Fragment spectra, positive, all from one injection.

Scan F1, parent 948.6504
291.1917 145 C13H27N2O5+
336.3564 154
430.2910 353 C21H40N3O6+
435.8563 143
441.1260 125
448.0880 127
448.3083 666 C29H40N2O2+•
449.3173 140
466.3172 999 C26H44NO6+
466.4192 150 C33H54O+•
467.3199 344
488.3010 399 C28H42NO6+
510.2685 145
617.2368 136
659.9744 136
834.0435 129
931.6226 353 C52H87N2O12+
932.6295 134 C52H88N2O12+•
Result: The ion is C52H90N3O12+. Another ion of the same compound would help confirm this. tR 303 s.

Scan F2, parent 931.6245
84.0750 43
194.0817 47 C10H12NO3+
227.1423 46 C16H19O+
337.2556 136
355.9704 48
412.2867 680
412.3293 74
413.2880 346
430.2936 999 C26H40NO4+
430.3510 44 C24H48NO5+
431.2989 398
448.3041 502 C26H42NO5+
449.3076 138
466.3160 805 C26H44NO6+
467.3188 318
468.3181 52
504.2575 49 C27H38NO8+
931.6202 100 precursor
Result: The ion is C52H87N2O12+. Class: Steroids and steroid derivatives. tR 305 s.

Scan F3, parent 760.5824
119.0804 132
166.0624 148 C5H13NO3P+
184.0732 999
215.1302 113 C14H17NO+•
294.1704 122 C16H24NO4+
300.0844 167
325.1745 124
341.0203 136
373.0399 132
435.1837 136
437.1806 142
437.2164 132
455.1844 144
569.3124 115
577.0889 124
618.7482 119
669.3262 117
760.5809 132 precursor
Result: [M+H]+ of PC 34:1, C42H82NO8P (rule-based lipid annotation). tR 378 s.

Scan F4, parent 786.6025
132.1064 66
184.0725 999
185.0726 64
190.0792 64
251.0173 68
300.9154 68
314.3024 69
316.3250 66
338.1783 102
365.9944 97
437.1913 81
455.1216 72
459.2487 127 C23H40O7P+
476.2808 72
477.2711 72
519.3321 81
553.3203 73
567.8488 72
Result: Lipid: PC 36:2 (C44H84NO8P, [M+H]+). tR 402 s.

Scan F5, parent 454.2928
98.9794 116
108.8751 75
121.0714 67
123.1207 68
125.0716 87
129.0262 71
155.0118 148
173.0237 72
216.0652 67
282.2773 382 C18H36NO+
283.2828 155
299.1177 70
313.2743 999 C19H37O3+
314.2733 429
315.2819 113
317.1807 70
383.2524 71
393.2442 87
Result: Fragments are those of a lysophosphatidylethanolamine. Mass fits LPE 16:0, C21H44NO7P, as [M+H]+. tR 407 s.

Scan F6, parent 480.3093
95.0863 56 C7H11+
97.0988 57
98.9813 98
104.1035 107
121.0978 58
124.0202 62
139.1125 58 C9H15O+
143.1486 70
151.1560 81
155.0092 55 C3H8O5P+
184.0723 146
205.2348 60
226.2508 62
308.2946 128 C20H38NO+
313.2917 56
339.2898 999 C21H39O3+
340.2925 214
419.2592 56
Result: The ion is C23H47NO7P+. Class: Glycerophospholipids. tR 416 s.

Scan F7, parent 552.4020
104.1065 208 C5H14NO+
124.9993 127 C2H6O4P+
137.1338 151
173.1292 129
177.1647 139 C13H21+
184.0730 999
185.0762 234
240.0995 147 C8H19NO5P+
253.1360 145
264.2700 129 C18H34N+
266.2220 143
270.3130 182
281.3026 133
295.2214 133
297.1371 131
420.0531 133
549.4672 226
552.4059 161 precursor
Result: Tentative composition C28H59NO7P+. tR 495 s.

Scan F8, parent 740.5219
86.0072 134
125.0961 110 C8H13O+
133.0629 141
175.1544 141
184.0729 256
227.1946 120
238.0956 115
310.3113 115 C20H40NO+
313.2731 478 C19H37O3+
314.2773 143
447.3053 119
483.5444 112
599.5025 999 C39H67O4+
600.5053 800
601.5110 138
603.5326 476 C39H71O4+
624.5969 113
740.5129 138 precursor
Result: The ion is C41H75NO8P+. Class: Glycerophospholipids. tR 536 s.

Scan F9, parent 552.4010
84.0458 73
95.0866 78
99.0791 74
123.1205 71
124.0137 67
155.0105 108 C3H8O5P+
165.0877 62
298.3350 72
313.1467 65
380.3884 196 C25H50NO+
381.3955 130
411.3818 999 C26H51O3+
412.3842 338
413.3892 110
439.3900 62
458.4299 62
550.6308 297
550.7014 89
Result: Fragments are those of a lysophosphatidylethanolamine. Mass fits LPE 23:0, C28H58NO7P, as [M+H]+. tR 566 s.

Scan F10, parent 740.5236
118.0839 142
131.0868 140
164.0042 215
184.0726 999
239.2502 160
313.2758 452 C22H35N+•
313.3370 142
314.2745 171
355.2246 163
401.3522 144
475.3875 182
599.5032 965 C39H67O4+
599.6243 142
600.5046 655
601.5085 285
603.5343 369 C39H71O4+
604.5300 254 C38H70NO4+
682.4615 169
Result: The ion is C41H75NO8P+. Class: Glycerophospholipids. tR 571 s.

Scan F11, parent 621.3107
215.1421 273 C15H19O+
223.0512 875 C11H12O3P+
241.0646 168
271.2043 358 C19H27O+
279.1138 723 C15H20O3P+
280.1196 119
297.1246 159 C15H22O4P+
335.1760 198
361.0963 96 C15H23O6P2+
397.0563 119
417.1533 104
453.1219 459 C21H27O7P2+
454.1293 133 C21H28O7P2+•
509.1851 999 C25H35O7P2+
510.1874 385
565.2469 320 C29H43O7P2+
566.2494 123
621.3136 114 precursor
Result: Likely formula C33H50O7P2 ([M+H]+, ion C33H51O7P2+). Class: Benzene and substituted derivatives. tR 587 s.
Ranked candidates for C33H50O7P2 [M+H]+: 30% CC(C)(C)c1ccc(OP2OCC3(CO2)COP(=O)(Oc2ccc(C(C)(C)C)cc2C(C)(C)C)OC3)c(C(C)(C)C)c1; 4% CC(C)(C)c1ccc(OP2(=O)OCC3(CO2)COP(=O)(c2ccc(C(C)(C)C)cc2C(C)(C)C)OC3)c(C(C)(C)C)c1 (in silico); 66% something else

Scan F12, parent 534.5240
95.0843 363
101.0739 282
113.8995 349
135.1140 282
139.0903 349
155.0742 378
235.0962 311
251.1526 282
254.2814 296
256.2628 301 C16H34NO+
264.2671 999 C18H34N+
282.3188 320
284.2972 397
359.3355 291
486.4275 320
492.5566 378
520.5309 335
532.4449 521
Result: [M+H-H2O]+ of Cer 18:1;O2/17:0, C35H69NO3 (rule-based lipid annotation). tR 626 s.

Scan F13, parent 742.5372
97.1000 146 C7H13+
120.9665 134
163.1475 220 C12H19+
166.1087 134
184.0727 737
320.2434 158 C16H34NO5+
341.3070 146 C24H39N+•
482.3159 146 C27H47O5P+•
504.3340 132
556.5027 162
600.9592 140
601.5177 999 C39H69O4+
602.5272 449 C35H73NO4P+
603.5342 539 C39H71O4+
605.5494 763 C39H73O4+
606.5557 160
699.1958 138
702.1866 186
Result: The ion is C41H77NO8P+. Class: Glycerophospholipids. tR 634 s.

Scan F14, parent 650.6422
97.1013 125 C7H13+
102.0674 143
264.2676 999 C18H34N+
265.2734 347
282.2797 329 C18H36NO+
283.2735 139
289.1528 129
291.2286 127
292.3026 141
309.2824 131
437.3675 127
536.5800 224
602.6324 204
614.6162 155
647.4498 188
647.6258 184
648.4592 278
648.7340 127
Result: Lipid: Cer 18:1;O2/24:0 (C42H83NO3, [M+H]+). tR 654 s.

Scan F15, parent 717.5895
89.0614 59
170.0929 53 C5H17NO3P+
184.0727 999
185.0742 57
188.1025 61
202.1054 60
282.2765 80
310.2831 62
366.2561 53
387.2827 54
439.5195 59
575.5071 190
576.5075 179
577.5203 102
579.5278 79
605.5593 66
629.4645 54
701.5380 60
Result: sphingomyelin; SM 35:1;O2; C40H81N2O6P; [M+H]+. tR 671 s.

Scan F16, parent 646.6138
107.0862 100 C8H11+
124.0849 131
125.0715 81
132.0718 78
167.1169 102
211.2121 85
264.2689 999 C18H34N+
265.2657 220
282.2785 346 C18H36NO+
324.2074 83
368.3782 85
495.5067 78
509.4713 78
588.5339 78 C38H70NO3+
632.6376 135
643.6550 82
644.5594 108
644.6152 100
Result: ceramide; Cer 18:1;O2/24:2; C42H79NO3; [M+H]+. tR 694 s.

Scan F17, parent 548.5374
91.0546 182 C7H7+
95.0835 179
101.0719 200
124.0867 332
135.1250 179
165.1691 194
264.2662 999
265.2729 697
282.2836 300
284.3353 188
298.3450 191 C20H44N+
312.2989 197
409.2809 197
452.4794 194 C30H62NO+
464.3640 206
492.5504 209 C34H70N+
508.5409 232
510.5725 212
Result: Lipid: Cer 18:1;O2/18:0 (C36H71NO3, [M+H-H2O]+). Double-bond positions are not determined. tR 716 s.

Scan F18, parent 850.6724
109.0784 105
184.0738 345
281.1942 120
283.2613 91 C18H35O2+
373.1783 94
448.4117 95 C29H54NO2+
454.5082 97
494.5646 91 C34H72N+
496.5408 98
510.5642 172
522.5618 131 C35H72NO+
549.4932 167 C38H63NO+•
551.5121 127
577.5190 339 C37H69O4+
793.7310 100
794.6132 110 C47H87O7P+•
795.6194 121
850.6741 999 precursor
Result: [M+H]+ of PC O-42:5, C50H92NO7P (rule-based lipid annotation). tR 720 s.

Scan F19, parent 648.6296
101.0729 36
220.2071 58 C15H26N+
243.9532 33
252.2668 91 C17H34N+
253.2742 41
262.2739 36
264.2692 999 C18H34N+
265.2732 162
266.2788 35
282.2787 192 C18H36NO+
283.2798 82
310.3117 37
393.2169 32
536.5770 80 C36H74NO+
604.6103 42
630.6242 63
632.6309 69
646.6287 113
Result: [M+H]+ of Cer 18:1;O2/24:1, C42H81NO3 (rule-based lipid annotation). tR 747 s.

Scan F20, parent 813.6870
55.0491 30
104.1081 37
149.1465 39
184.0729 999
185.0792 73
186.0773 30
229.0040 39
264.2702 66
265.3185 41
272.2042 44
275.0880 37
466.5385 39
632.6365 47 C42H82NO2+
675.6176 38
751.5184 35
810.6068 37
811.6149 65
813.6806 37 precursor
Result: [M+H]+ of SM 42:2;O2, C47H93N2O6P (rule-based lipid annotation). tR 775 s.

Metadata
Species named by the depositors: Pseudomonas aeruginosa group
Mass spectrometer: maXis
Setting: pH 5.5
Material: sputum culture in artificial CF medium
Title: WinCF pH Experiments
